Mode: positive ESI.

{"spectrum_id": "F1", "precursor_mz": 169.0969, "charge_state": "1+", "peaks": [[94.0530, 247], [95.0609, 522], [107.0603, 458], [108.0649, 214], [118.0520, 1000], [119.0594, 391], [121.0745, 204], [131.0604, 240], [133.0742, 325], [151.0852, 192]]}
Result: Ion C8H13N2O2+, likely [M+H]+ of C8H12N2O2; structure open. Eluted at 1.2 min.
Fragment ions: m/z 94.0530 C5H6N2+•; m/z 95.0609 C5H7N2+; m/z 107.0603 C6H7N2+; m/z 118.0520 C7H6N2+•; m/z 119.0594 C7H7N2+; m/z 121.0745 C7H9N2+; m/z 151.0852 C8H11N2O+

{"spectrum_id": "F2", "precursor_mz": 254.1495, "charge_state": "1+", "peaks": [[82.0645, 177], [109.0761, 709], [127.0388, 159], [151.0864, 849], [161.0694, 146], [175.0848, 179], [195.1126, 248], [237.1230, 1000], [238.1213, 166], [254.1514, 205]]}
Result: Ion formula C12H20N3O3+; adduct and structure open. Eluted at 1.2 min.
Fragment ions: m/z 82.0645 C5H8N+; m/z 109.0761 C6H9N2+; m/z 127.0388 C6H7O3+; m/z 151.0864 C8H11N2O+; m/z 161.0694 C9H9N2O+; m/z 195.1126 C10H15N2O2+; m/z 237.1230 C12H17N2O3+; m/z 254.1514 precursor

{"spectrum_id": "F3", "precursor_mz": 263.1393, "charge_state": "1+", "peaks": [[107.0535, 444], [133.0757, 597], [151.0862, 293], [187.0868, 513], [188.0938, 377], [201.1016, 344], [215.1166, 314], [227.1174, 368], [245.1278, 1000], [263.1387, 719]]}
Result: Ion formula C14H19N2O3+; adduct and structure open. Eluted at 1.3 min.
Fragment ions: m/z 133.0757 C8H9N2+; m/z 151.0862 C8H11N2O+; m/z 187.0868 C11H11N2O+; m/z 188.0938 C11H12N2O+•; m/z 201.1016 C12H13N2O+; m/z 215.1166 C13H15N2O+; m/z 227.1174 C14H15N2O+; m/z 245.1278 C14H17N2O2+; m/z 263.1387 precursor

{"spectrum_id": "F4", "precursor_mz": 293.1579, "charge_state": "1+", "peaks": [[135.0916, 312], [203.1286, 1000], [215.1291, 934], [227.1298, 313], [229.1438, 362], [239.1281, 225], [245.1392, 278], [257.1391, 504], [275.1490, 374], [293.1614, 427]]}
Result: Ion C14H21N4O3+, likely [M+H]+ of C14H20N4O3; structure open. Eluted at 1.5 min.
Fragment ions: m/z 135.0916 C8H11N2+; m/z 203.1286 C11H15N4+; m/z 215.1291 C12H15N4+; m/z 227.1298 C13H15N4+; m/z 229.1438 C13H17N4+; m/z 239.1281 C14H15N4+; m/z 245.1392 C13H17N4O+; m/z 257.1391 C14H17N4O+; m/z 275.1490 C14H19N4O2+; m/z 293.1614 precursor

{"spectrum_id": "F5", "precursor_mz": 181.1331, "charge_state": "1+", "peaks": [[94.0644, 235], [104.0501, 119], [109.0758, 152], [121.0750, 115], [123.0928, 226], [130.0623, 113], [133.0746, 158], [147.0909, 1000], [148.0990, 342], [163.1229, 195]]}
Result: Ion formula C10H17N2O+; adduct and structure open. Eluted at 1.5 min.
Fragment ions: m/z 94.0644 C6H8N+; m/z 104.0501 C7H6N+; m/z 109.0758 C6H9N2+; m/z 121.0750 C7H9N2+; m/z 133.0746 C8H9N2+; m/z 147.0909 C9H11N2+; m/z 148.0990 C9H12N2+•; m/z 163.1229 C10H15N2+

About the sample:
Source: Solanum tuberosum
Mass spectrometer: maXis Impact
Study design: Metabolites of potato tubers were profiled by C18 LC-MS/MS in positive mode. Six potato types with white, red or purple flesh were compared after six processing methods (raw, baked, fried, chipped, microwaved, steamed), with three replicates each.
Strain: Purple Majesty
Treatment: Chips
Method: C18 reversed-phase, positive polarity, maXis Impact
Flesh color: Purple
Material: potato tuber
Data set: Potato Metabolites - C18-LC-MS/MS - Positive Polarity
